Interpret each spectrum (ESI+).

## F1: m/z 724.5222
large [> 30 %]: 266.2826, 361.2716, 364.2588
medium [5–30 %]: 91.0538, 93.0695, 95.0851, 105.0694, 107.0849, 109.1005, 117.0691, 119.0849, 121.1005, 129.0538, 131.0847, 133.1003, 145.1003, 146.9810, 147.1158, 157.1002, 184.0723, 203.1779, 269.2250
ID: The ion is C41H75NO7P+. (p = 1.00). tR 54.4 min.
Annotated peaks: 91.0538 = C7H7+ | 93.0695 = C7H9+ | 95.0851 = C7H11+ | 105.0694 = C8H9+ | 107.0849 = C8H11+ | 109.1005 = C8H13+ | 117.0691 = C9H9+ | 119.0849 = C9H11+ | 121.1005 = C9H13+ | 129.0538 = C6H9O3+ | 131.0847 = C10H11+ | 133.1003 = C10H13+ | 145.1003 = C11H13+ | 147.1158 = C11H15+ | 157.1002 = C12H13+ | 184.0723 = C5H15NO4P+ | 203.1779 = C15H23+ | 266.2826 = C18H36N+ | 269.2250 = C20H29+ | 361.2716 = C23H37O3+ | 364.2588 = C18H39NO4P+

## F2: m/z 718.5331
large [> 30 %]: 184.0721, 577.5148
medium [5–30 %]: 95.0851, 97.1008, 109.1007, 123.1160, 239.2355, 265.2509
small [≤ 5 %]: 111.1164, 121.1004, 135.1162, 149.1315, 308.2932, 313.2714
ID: The ion is C39H77NO8P+. (p = 1.00). tR 54.5 min.
Annotated peaks: 95.0851 = C7H11+ | 97.1008 = C7H13+ | 109.1007 = C8H13+ | 121.1004 = C9H13+ | 123.1160 = C9H15+ | 135.1162 = C10H15+ | 184.0721 = C5H15NO4P+ | 239.2355 = C16H31O+ | 265.2509 = C18H33O+ | 577.5148 = C37H69O4+ loss of C2H8NO4P

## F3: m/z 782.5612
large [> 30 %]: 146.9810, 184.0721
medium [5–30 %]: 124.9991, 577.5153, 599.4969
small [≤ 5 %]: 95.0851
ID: The ion is C42H82NNaO8P+. (p = 0.97). tR 54.6 min.
Annotated peaks: 146.9810 = C2H5NaO4P+ | 599.4969 = C37H68NaO4+ loss of C5H14NO4P

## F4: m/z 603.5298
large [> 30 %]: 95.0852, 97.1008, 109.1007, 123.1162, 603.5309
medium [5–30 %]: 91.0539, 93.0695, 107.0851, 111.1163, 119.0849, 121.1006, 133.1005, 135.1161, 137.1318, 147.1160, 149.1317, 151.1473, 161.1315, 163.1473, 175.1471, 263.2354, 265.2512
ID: Likely formula C39H72O5 ([M+H-H2O]+, ion C39H71O4+). (p = 0.92). tR 54.7 min.
Annotated peaks: 91.0539 = C7H7+ | 93.0695 = C7H9+ | 95.0852 = C7H11+ | 97.1008 = C7H13+ | 107.0851 = C8H11+ | 109.1007 = C8H13+ | 111.1163 = C8H15+ | 119.0849 = C9H11+ | 121.1006 = C9H13+ | 123.1162 = C9H15+ | 133.1005 = C10H13+ | 135.1161 = C10H15+ | 137.1318 = C10H17+ | 147.1160 = C11H15+ | 149.1317 = C11H17+ | 151.1473 = C11H19+ | 161.1315 = C12H17+ | 163.1473 = C12H19+ | 175.1471 = C13H19+ | 263.2354 = C18H31O+ | 265.2512 = C18H33O+ | 603.5309 = C39H71O4+ (precursor)

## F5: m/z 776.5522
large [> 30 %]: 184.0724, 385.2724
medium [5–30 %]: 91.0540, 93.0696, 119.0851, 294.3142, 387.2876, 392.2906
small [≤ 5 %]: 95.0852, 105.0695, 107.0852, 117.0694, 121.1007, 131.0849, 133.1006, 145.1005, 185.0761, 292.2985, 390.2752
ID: The ion is C45H79NO7P+. (p = 0.99). tR 55.0 min.
Annotated peaks: 91.0540 = C7H7+ | 93.0696 = C7H9+ | 95.0852 = C7H11+ | 105.0695 = C8H9+ | 107.0852 = C8H11+ | 119.0851 = C9H11+ | 131.0849 = C10H11+ | 133.1006 = C10H13+ | 184.0724 = C5H15NO4P+ | 294.3142 = C20H40N+ | 385.2724 = C25H37O3+ | 387.2876 = C25H39O3+ | 390.2752 = C20H41NO4P+ | 392.2906 = C20H43NO4P+

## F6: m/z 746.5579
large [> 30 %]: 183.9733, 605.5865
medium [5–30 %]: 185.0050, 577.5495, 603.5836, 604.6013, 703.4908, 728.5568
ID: Unassigned. tR 55.1 min.

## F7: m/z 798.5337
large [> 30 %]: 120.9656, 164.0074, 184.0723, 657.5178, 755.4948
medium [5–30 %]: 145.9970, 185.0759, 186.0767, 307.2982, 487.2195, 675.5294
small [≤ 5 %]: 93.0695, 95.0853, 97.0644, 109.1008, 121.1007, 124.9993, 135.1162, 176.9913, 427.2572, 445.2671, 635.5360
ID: The ion is C45H78NNaO7P+. Class: Glycerophospholipids. (p = 0.92). tR 55.4 min.
Annotated peaks: 95.0853 = C7H11+ | 121.1007 = C9H13+ | 145.9970 = C2H6NNaO3P+ | 164.0074 = C2H8NNaO4P+ | 176.9913 = C3H7NaO5P+ | 307.2982 = C21H39O+ | 445.2671 = C21H43NaO6P+ | 487.2195 = C25H37NaO6P+ | 657.5178 = C43H70NaO3+ loss of C2H8NO4P | 755.4948 = C43H73NaO7P+ loss of C2H5N

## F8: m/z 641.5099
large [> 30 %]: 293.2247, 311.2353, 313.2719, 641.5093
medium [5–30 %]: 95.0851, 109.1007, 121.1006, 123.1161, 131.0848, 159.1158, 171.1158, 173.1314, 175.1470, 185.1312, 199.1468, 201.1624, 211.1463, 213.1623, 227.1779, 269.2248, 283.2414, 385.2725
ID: Best ion formula, uncertain: C41H69O5+. tR 55.5 min.
Annotated peaks: 95.0851 = C7H11+ | 109.1007 = C8H13+ | 121.1006 = C9H13+ | 123.1161 = C9H15+ | 131.0848 = C10H11+ | 159.1158 = C12H15+ | 171.1158 = C13H15+ | 173.1314 = C13H17+ | 175.1470 = C13H19+ | 185.1312 = C14H17+ | 199.1468 = C15H19+ | 201.1624 = C15H21+ | 211.1463 = C16H19+ | 213.1623 = C16H21+ | 227.1779 = C17H23+ | 269.2248 = C20H29+ | 283.2414 = C21H31+ | 293.2247 = C22H29+ | 311.2353 = C22H31O+ | 313.2719 = C19H37O3+ | 385.2725 = C25H37O3+ | 641.5093 = C41H69O5+ (precursor)

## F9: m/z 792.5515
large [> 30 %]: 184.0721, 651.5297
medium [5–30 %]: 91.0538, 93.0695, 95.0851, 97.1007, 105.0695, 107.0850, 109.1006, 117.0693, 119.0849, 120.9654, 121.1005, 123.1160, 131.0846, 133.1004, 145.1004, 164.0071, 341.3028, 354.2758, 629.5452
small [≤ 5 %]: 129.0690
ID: Precursor ion composition C45H79NO8P+; no structure assigned. tR 56.2 min.
Annotated peaks: 91.0538 = C7H7+ | 93.0695 = C7H9+ | 95.0851 = C7H11+ | 97.1007 = C7H13+ | 105.0695 = C8H9+ | 107.0850 = C8H11+ | 109.1006 = C8H13+ | 117.0693 = C9H9+ | 119.0849 = C9H11+ | 121.1005 = C9H13+ | 123.1160 = C9H15+ | 129.0690 = C10H9+ | 131.0846 = C10H11+ | 133.1004 = C10H13+ | 145.1004 = C11H13+ | 184.0721 = C5H15NO4P+ | 341.3028 = C21H41O3+ | 629.5452 = C41H73O4+ loss of C4H6NO4P

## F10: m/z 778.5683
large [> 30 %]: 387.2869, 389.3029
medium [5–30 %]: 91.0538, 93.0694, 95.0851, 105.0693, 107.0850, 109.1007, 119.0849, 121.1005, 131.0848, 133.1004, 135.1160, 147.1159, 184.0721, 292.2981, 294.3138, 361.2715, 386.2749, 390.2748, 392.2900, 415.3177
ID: The ion is C45H81NO7P+. (p = 1.00). tR 56.2 min.
Annotated peaks: 91.0538 = C7H7+ | 93.0694 = C7H9+ | 95.0851 = C7H11+ | 105.0693 = C8H9+ | 107.0850 = C8H11+ | 109.1007 = C8H13+ | 119.0849 = C9H11+ | 121.1005 = C9H13+ | 131.0848 = C10H11+ | 133.1004 = C10H13+ | 135.1160 = C10H15+ | 147.1159 = C11H15+ | 184.0721 = C5H15NO4P+ | 292.2981 = C20H38N+ | 294.3138 = C20H40N+ | 361.2715 = C23H37O3+ | 387.2869 = C25H39O3+ | 389.3029 = C25H41O3+ | 390.2748 = C20H41NO4P+ | 392.2900 = C20H43NO4P+ | 415.3177 = C27H43O3+

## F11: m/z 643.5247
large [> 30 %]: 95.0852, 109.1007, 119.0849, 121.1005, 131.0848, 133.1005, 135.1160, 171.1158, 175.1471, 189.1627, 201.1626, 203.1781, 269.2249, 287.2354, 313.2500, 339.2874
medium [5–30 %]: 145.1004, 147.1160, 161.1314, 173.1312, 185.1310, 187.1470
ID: Likely formula C41H70O5 ([M+H]+, ion C41H71O5+). (p = 0.98). tR 56.6 min.
Annotated peaks: 95.0852 = C7H11+ | 109.1007 = C8H13+ | 119.0849 = C9H11+ | 121.1005 = C9H13+ | 131.0848 = C10H11+ | 133.1005 = C10H13+ | 135.1160 = C10H15+ | 145.1004 = C11H13+ | 147.1160 = C11H15+ | 161.1314 = C12H17+ | 171.1158 = C13H15+ | 173.1312 = C13H17+ | 175.1471 = C13H19+ | 185.1310 = C14H17+ | 187.1470 = C14H19+ | 189.1627 = C14H21+ | 201.1626 = C15H21+ | 203.1781 = C15H23+ | 269.2249 = C20H29+ | 287.2354 = C20H31O+ | 313.2500 = C22H33O+ | 339.2874 = C21H39O3+

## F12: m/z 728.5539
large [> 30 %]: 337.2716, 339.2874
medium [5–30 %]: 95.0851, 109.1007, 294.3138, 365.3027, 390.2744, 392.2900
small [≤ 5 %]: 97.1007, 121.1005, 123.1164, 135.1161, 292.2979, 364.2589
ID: Likely formula C41H78NO7P ([M+H]+, ion C41H79NO7P+). (p = 1.00). tR 56.9 min.
Annotated peaks: 95.0851 = C7H11+ | 109.1007 = C8H13+ | 121.1005 = C9H13+ | 292.2979 = C20H38N+ | 294.3138 = C20H40N+ | 337.2716 = C21H37O3+ | 339.2874 = C21H39O3+ | 364.2589 = C18H39NO4P+ | 365.3027 = C23H41O3+ | 390.2744 = C20H41NO4P+ | 392.2900 = C20H43NO4P+

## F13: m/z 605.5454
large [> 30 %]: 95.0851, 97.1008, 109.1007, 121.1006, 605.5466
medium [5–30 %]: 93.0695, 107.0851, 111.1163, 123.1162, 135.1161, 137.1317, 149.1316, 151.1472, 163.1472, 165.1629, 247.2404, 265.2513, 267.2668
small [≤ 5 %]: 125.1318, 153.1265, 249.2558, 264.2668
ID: The ion is C39H73O4+. (p = 0.96). tR 57.0 min.
Annotated peaks: 93.0695 = C7H9+ | 95.0851 = C7H11+ | 97.1008 = C7H13+ | 107.0851 = C8H11+ | 109.1007 = C8H13+ | 111.1163 = C8H15+ | 121.1006 = C9H13+ | 123.1162 = C9H15+ | 125.1318 = C9H17+ | 135.1161 = C10H15+ | 137.1317 = C10H17+ | 149.1316 = C11H17+ | 151.1472 = C11H19+ | 153.1265 = C10H17O+ | 163.1472 = C12H19+ | 165.1629 = C12H21+ | 247.2404 = C18H31+ | 249.2558 = C18H33+ | 265.2513 = C18H33O+ | 267.2668 = C18H35O+ | 605.5466 = C39H73O4+ (precursor)

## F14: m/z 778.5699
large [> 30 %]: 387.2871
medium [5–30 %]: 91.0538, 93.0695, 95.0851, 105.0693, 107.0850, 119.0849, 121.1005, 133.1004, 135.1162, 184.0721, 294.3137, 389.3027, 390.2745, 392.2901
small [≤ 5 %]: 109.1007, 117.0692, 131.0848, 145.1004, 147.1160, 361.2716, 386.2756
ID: The ion is C45H81NO7P+. (p = 1.00). tR 57.2 min.
Annotated peaks: 91.0538 = C7H7+ | 93.0695 = C7H9+ | 95.0851 = C7H11+ | 105.0693 = C8H9+ | 107.0850 = C8H11+ | 109.1007 = C8H13+ | 119.0849 = C9H11+ | 121.1005 = C9H13+ | 131.0848 = C10H11+ | 133.1004 = C10H13+ | 135.1162 = C10H15+ | 145.1004 = C11H13+ | 184.0721 = C5H15NO4P+ | 294.3137 = C20H40N+ | 387.2871 = C25H39O3+ | 389.3027 = C25H41O3+ | 390.2745 = C20H41NO4P+ | 392.2901 = C20H43NO4P+

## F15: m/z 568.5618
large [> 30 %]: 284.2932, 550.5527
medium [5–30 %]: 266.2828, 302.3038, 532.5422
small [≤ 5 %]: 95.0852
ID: Likely formula C36H73NO3 ([M+H]+, ion C36H74NO3+). (p = 1.00). tR 57.4 min.
Annotated peaks: 266.2828 = C18H36N+ | 284.2932 = C18H38NO+ | 302.3038 = C18H40NO2+ | 532.5422 = C36H70NO+ loss of 2 H2O | 550.5527 = C36H72NO2+ loss of H2O

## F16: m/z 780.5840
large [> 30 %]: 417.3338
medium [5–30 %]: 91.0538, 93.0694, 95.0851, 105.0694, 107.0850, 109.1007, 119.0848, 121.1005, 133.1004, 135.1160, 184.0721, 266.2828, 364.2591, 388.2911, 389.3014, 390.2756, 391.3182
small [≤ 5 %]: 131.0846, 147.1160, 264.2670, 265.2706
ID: The ion is C45H83NO7P+. (p = 0.98). tR 57.7 min.
Annotated peaks: 91.0538 = C7H7+ | 93.0694 = C7H9+ | 95.0851 = C7H11+ | 105.0694 = C8H9+ | 107.0850 = C8H11+ | 109.1007 = C8H13+ | 119.0848 = C9H11+ | 121.1005 = C9H13+ | 131.0846 = C10H11+ | 133.1004 = C10H13+ | 135.1160 = C10H15+ | 147.1160 = C11H15+ | 184.0721 = C5H15NO4P+ | 264.2670 = C18H34N+ | 266.2828 = C18H36N+ | 364.2591 = C18H39NO4P+ | 389.3014 = C25H41O3+ | 391.3182 = C25H43O3+ | 417.3338 = C27H45O3+

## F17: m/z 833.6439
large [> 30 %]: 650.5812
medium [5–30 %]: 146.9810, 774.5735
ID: Likely formula C47H91N2O6P ([M+Na]+, ion C47H91N2NaO6P+). Class: Sphingolipids. (p = 0.98). tR 57.9 min.
Annotated peaks: 146.9810 = C2H5NaO4P+ | 774.5735 = C44H82NNaO6P+ loss of C3H9N

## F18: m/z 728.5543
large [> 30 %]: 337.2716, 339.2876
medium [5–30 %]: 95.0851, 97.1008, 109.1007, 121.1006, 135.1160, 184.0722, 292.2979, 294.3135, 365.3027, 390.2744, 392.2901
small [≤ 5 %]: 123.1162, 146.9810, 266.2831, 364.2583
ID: Likely formula C41H78NO7P ([M+H]+, ion C41H79NO7P+). (p = 1.00). tR 58.1 min.
Annotated peaks: 95.0851 = C7H11+ | 97.1008 = C7H13+ | 109.1007 = C8H13+ | 121.1006 = C9H13+ | 123.1162 = C9H15+ | 135.1160 = C10H15+ | 184.0722 = C5H15NO4P+ | 266.2831 = C18H36N+ | 292.2979 = C20H38N+ | 294.3135 = C20H40N+ | 337.2716 = C21H37O3+ | 339.2876 = C21H39O3+ | 364.2583 = C18H39NO4P+ | 365.3027 = C23H41O3+ | 390.2744 = C20H41NO4P+ | 392.2901 = C20H43NO4P+

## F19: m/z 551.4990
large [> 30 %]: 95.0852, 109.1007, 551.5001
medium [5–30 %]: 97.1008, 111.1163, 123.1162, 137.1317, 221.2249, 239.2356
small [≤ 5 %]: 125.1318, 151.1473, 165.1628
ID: The ion is C35H67O4+. (p = 1.00). tR 58.2 min.
Annotated peaks: 95.0852 = C7H11+ | 97.1008 = C7H13+ | 109.1007 = C8H13+ | 111.1163 = C8H15+ | 123.1162 = C9H15+ | 125.1318 = C9H17+ | 137.1317 = C10H17+ | 151.1473 = C11H19+ | 165.1628 = C12H21+ | 221.2249 = C16H29+ | 239.2356 = C16H31O+ | 551.5001 = C35H67O4+ (precursor)

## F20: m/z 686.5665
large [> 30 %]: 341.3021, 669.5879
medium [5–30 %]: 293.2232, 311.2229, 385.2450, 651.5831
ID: Best ion formula, uncertain: C43H76NO5+. tR 58.2 min.
Annotated peaks: 311.2229 = C21H29NO+• | 341.3021 = C21H41O3+

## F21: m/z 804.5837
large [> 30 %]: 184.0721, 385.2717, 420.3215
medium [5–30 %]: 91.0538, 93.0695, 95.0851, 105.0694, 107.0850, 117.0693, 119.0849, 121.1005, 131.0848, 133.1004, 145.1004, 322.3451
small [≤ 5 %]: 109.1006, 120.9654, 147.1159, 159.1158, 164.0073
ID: The ion is C47H83NO7P+. (p = 1.00). tR 58.2 min.
Annotated peaks: 91.0538 = C7H7+ | 93.0695 = C7H9+ | 95.0851 = C7H11+ | 105.0694 = C8H9+ | 107.0850 = C8H11+ | 117.0693 = C9H9+ | 119.0849 = C9H11+ | 121.1005 = C9H13+ | 131.0848 = C10H11+ | 133.1004 = C10H13+ | 145.1004 = C11H13+ | 147.1159 = C11H15+ | 159.1158 = C12H15+ | 184.0721 = C5H15NO4P+ | 322.3451 = C22H44N+ | 385.2717 = C25H37O3+ | 420.3215 = C22H47NO4P+

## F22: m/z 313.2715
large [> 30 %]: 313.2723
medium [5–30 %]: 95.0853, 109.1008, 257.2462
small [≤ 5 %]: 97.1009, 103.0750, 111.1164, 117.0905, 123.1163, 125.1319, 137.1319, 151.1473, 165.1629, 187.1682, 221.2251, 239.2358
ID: The ion is C19H37O3+. (p = 1.00). tR 58.3 min.
Annotated peaks: 95.0853 = C7H11+ | 97.1009 = C7H13+ | 103.0750 = C5H11O2+ | 109.1008 = C8H13+ | 111.1164 = C8H15+ | 117.0905 = C6H13O2+ loss of C13H24O | 123.1163 = C9H15+ loss of C10H22O3 | 125.1319 = C9H17+ loss of C10H20O3 | 137.1319 = C10H17+ loss of C9H20O3 | 151.1473 = C11H19+ loss of C8H18O3 | 165.1629 = C12H21+ loss of C7H16O3 | 187.1682 = C11H23O2+ loss of C8H14O | 221.2251 = C16H29+ loss of C3H8O3 | 239.2358 = C16H31O+ loss of C3H6O2 | 257.2462 = C16H33O2+ loss of C3H4O | 313.2723 = C19H37O3+ (precursor)

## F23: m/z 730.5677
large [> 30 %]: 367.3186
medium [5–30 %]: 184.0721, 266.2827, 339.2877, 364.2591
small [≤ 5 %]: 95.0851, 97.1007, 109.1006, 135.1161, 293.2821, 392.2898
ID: The ion is C41H81NO7P+. (p = 0.99). tR 58.5 min.
Annotated peaks: 95.0851 = C7H11+ | 184.0721 = C5H15NO4P+ | 266.2827 = C18H36N+ | 293.2821 = C20H37O+ | 339.2877 = C21H39O3+ | 364.2591 = C18H39NO4P+ | 367.3186 = C23H43O3+

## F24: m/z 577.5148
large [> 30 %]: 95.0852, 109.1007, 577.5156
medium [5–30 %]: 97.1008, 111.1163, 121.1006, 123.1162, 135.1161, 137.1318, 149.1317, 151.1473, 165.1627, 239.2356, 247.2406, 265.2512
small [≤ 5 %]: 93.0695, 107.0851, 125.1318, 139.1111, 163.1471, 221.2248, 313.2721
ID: The ion is C37H69O4+. (p = 1.00). tR 58.5 min.
Annotated peaks: 93.0695 = C7H9+ | 95.0852 = C7H11+ | 97.1008 = C7H13+ | 107.0851 = C8H11+ | 109.1007 = C8H13+ | 111.1163 = C8H15+ | 121.1006 = C9H13+ | 123.1162 = C9H15+ | 125.1318 = C9H17+ | 135.1161 = C10H15+ | 137.1318 = C10H17+ | 139.1111 = C9H15O+ | 149.1317 = C11H17+ | 151.1473 = C11H19+ | 163.1471 = C12H19+ | 165.1627 = C12H21+ | 221.2248 = C16H29+ | 239.2356 = C16H31O+ | 247.2406 = C18H31+ | 265.2512 = C18H33O+ | 313.2721 = C19H37O3+ | 577.5156 = C37H69O4+ (precursor)

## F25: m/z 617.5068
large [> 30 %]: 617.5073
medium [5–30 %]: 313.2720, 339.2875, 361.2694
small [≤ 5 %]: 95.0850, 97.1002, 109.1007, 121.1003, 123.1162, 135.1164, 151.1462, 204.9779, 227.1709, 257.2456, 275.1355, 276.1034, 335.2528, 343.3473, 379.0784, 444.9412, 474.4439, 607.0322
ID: Best ion formula, uncertain: C37H70NaO5+. tR 58.6 min.
Annotated peaks: 95.0850 = C7H11+ | 97.1002 = C7H13+ | 109.1007 = C8H13+ | 121.1003 = C9H13+ | 123.1162 = C9H15+ | 135.1164 = C10H15+ | 257.2456 = C16H33O2+ | 313.2720 = C19H37O3+ | 335.2528 = C19H36NaO3+ | 339.2875 = C21H39O3+ | 361.2694 = C21H38NaO3+ | 617.5073 = C37H70NaO5+ (precursor)

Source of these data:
Organism or sample type: Mus musculus
Mass spectrometer: LTQ Orbitrap Velos Pro
Material: lung
Time: 7 days
Method: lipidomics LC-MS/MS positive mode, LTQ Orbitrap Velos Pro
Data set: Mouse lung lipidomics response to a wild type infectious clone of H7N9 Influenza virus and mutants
Tags: omics, lipidomics, H7N9
